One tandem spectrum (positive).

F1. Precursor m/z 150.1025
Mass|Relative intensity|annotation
150.1023|100.0|C8H12N3+ precursor
109.0757|30.9|C6H9N2+
133.0760|10.3|C8H9N2+
110.0837|7.0|
Identity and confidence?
Ion formula C8H12N3+; adduct and structure open. Confidence 0.99. Eluted at 11.2 min.

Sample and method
Source: Homo sapiens
MS platform: Q Exactive
This injection: material: serum (NIST SRM 1950); dose: dilution factor 25; extract: 80% ethanol; method: Luna 1.6 um C18 PS
Study: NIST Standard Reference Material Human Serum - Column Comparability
